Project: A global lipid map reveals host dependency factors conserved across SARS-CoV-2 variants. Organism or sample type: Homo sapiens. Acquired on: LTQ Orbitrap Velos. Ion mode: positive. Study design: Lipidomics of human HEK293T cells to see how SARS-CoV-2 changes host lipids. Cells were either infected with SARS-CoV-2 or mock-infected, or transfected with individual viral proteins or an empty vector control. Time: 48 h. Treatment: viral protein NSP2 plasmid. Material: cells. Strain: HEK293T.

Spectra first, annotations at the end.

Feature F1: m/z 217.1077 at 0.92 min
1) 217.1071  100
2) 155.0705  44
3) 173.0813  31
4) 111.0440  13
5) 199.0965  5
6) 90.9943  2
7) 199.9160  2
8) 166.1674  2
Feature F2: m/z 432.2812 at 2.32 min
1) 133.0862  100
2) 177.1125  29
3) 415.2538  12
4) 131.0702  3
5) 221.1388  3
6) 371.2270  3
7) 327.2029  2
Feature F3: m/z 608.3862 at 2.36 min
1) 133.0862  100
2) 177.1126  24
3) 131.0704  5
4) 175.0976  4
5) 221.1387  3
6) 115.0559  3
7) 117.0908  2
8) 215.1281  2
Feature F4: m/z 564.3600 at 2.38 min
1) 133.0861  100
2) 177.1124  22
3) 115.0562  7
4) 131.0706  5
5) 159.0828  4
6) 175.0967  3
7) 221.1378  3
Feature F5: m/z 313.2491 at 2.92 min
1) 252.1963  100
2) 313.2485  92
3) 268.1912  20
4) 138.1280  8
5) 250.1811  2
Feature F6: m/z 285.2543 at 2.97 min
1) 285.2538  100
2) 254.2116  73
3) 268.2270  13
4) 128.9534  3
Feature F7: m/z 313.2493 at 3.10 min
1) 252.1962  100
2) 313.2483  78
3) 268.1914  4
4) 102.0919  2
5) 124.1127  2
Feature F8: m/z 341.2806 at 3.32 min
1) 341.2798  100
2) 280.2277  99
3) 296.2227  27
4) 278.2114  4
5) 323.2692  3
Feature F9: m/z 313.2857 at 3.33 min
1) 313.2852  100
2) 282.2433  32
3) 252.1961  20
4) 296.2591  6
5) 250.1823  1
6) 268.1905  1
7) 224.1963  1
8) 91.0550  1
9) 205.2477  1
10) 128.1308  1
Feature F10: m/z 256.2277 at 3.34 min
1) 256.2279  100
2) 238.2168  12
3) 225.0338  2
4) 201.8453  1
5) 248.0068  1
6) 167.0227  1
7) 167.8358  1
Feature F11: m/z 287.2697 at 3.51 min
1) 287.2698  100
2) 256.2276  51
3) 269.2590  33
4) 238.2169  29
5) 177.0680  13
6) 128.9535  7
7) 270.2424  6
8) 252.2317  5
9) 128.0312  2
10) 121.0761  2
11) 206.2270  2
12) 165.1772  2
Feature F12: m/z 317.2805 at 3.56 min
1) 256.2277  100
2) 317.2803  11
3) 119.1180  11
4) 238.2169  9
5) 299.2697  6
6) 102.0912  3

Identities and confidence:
F1 (217.1077): Level 4: C10H16O5 | [M+H]+.
Fragment ions: m/z 111.0440 C6H7O2+ | m/z 155.0705 C8H11O3+ loss of C2H6O2 | m/z 173.0813 C8H13O4+ loss of C2H4O | m/z 199.0965 C10H15O4+ loss of H2O | m/z 217.1071 C10H17O5+ precursor
F2 (432.2812): [M+NH4]+ of C18H38O10: Nonaethylene glycol, OCCOCCOCCOCCOCCOCCOCCOCCOCCO. Likely class: Organooxygen compounds. Estimated probability 0.92.
Ranked candidates for C18H38O10 [M+NH4]+: 0.92 Nonaethylene glycol, OCCOCCOCCOCCOCCOCCOCCOCCOCCO | 0.08 something else
Fragment ions: m/z 133.0862 C6H13O3+ | m/z 177.1125 C8H17O4+ | m/z 415.2538 C18H39O10+ loss of NH3
F3 (608.3862): [M+NH4]+ of C26H54O14: HO-PEG13-OH, OCCOCCOCCOCCOCCOCCOCCOCCOCCOCCOCCOCCOCCO. Estimated probability 0.93.
Ranked candidates for C26H54O14 [M+NH4]+: 0.93 HO-PEG13-OH, OCCOCCOCCOCCOCCOCCOCCOCCOCCOCCOCCOCCOCCO | 0.07 something else
Fragment ions: m/z 131.0704 C6H11O3+ | m/z 133.0862 C6H13O3+ | m/z 177.1126 C8H17O4+
F4 (564.3600): [M+NH4]+ of C24H50O13: dodecaethylene glycol, OCCOCCOCCOCCOCCOCCOCCOCCOCCOCCOCCOCCO.
Ranked candidates for C24H50O13 [M+NH4]+: 0.92 dodecaethylene glycol, OCCOCCOCCOCCOCCOCCOCCOCCOCCOCCOCCOCCO | 0.08 something else
Fragment ions: m/z 131.0706 C6H11O3+ | m/z 133.0861 C6H13O3+ | m/z 177.1124 C8H17O4+
F5 (313.2491): Ion C17H33N2O3+; neutral C17H32N2O3, RDBE 3; structure open.
Fragment ions: m/z 138.1280 C9H16N+ | m/z 252.1963 C15H26NO2+ loss of C2H7NO | m/z 268.1912 C15H26NO3+ loss of C2H7N | m/z 313.2485 C17H33N2O3+ precursor
F6 (285.2543): Ion C16H33N2O2+, likely [M+H]+ of C16H32N2O2; structure open. Estimated probability 0.72.
Fragment ions: m/z 254.2116 C15H28NO2+ loss of CH5N | m/z 268.2270 C16H30NO2+ loss of NH3 | m/z 285.2538 C16H33N2O2+ precursor
F7 (313.2493): Best formula C17H32N2O3 as [M+H]+; not identified further.
Fragment ions: m/z 252.1962 C15H26NO2+ loss of C2H7NO | m/z 268.1914 C15H26NO3+ loss of C2H7N | m/z 313.2483 C17H33N2O3+ precursor
F8 (341.2806): Best ion formula, uncertain: C19H37N2O3+.
Fragment ions: m/z 278.2114 C17H28NO2+ loss of C2H9NO | m/z 280.2277 C17H30NO2+ loss of C2H7NO | m/z 296.2227 C17H30NO3+ loss of C2H7N | m/z 341.2798 C19H37N2O3+ precursor
F9 (313.2857): The ion is C18H37N2O2+. Estimated probability 0.98.
Fragment ions: m/z 282.2433 C17H32NO2+ loss of CH5N | m/z 296.2591 C18H34NO2+ loss of NH3 | m/z 313.2852 C18H37N2O2+ precursor
F10 (256.2277): The ion is C15H30NO2+. Estimated probability 0.96.
Fragment ions: m/z 238.2168 C15H28NO+ loss of H2O | m/z 256.2279 C15H30NO2+ precursor
F11 (287.2697): Ion C16H35N2O2+, likely [M+H]+ of C16H34N2O2; structure open.
Fragment ions: m/z 238.2169 C15H28NO+ loss of CH7NO | m/z 252.2317 C16H30NO+ loss of H2O + NH3 | m/z 256.2276 C15H30NO2+ loss of CH5N | m/z 269.2590 C16H33N2O+ loss of H2O | m/z 270.2424 C16H32NO2+ loss of NH3 | m/z 287.2698 C16H35N2O2+ precursor
F12 (317.2805): Ion C17H37N2O3+, likely [M+H]+ of C17H36N2O3; structure open. Estimated probability 0.85.
Ranked candidates for C17H36N2O3 [M+H]+: 0.08 O=C(CCCCCCCCCCCO)NCCCNCCO (in silico) | 0.07 CCCCCCCCCC(O)CC(=O)NCCCNCCO (in silico) | 0.85 something else
Fragment ions: m/z 119.1180 C5H15N2O+ | m/z 238.2169 C15H28NO+ loss of C2H9NO2 | m/z 256.2277 C15H30NO2+ loss of C2H7NO | m/z 299.2697 C17H35N2O2+ loss of H2O | m/z 317.2803 C17H37N2O3+ precursor
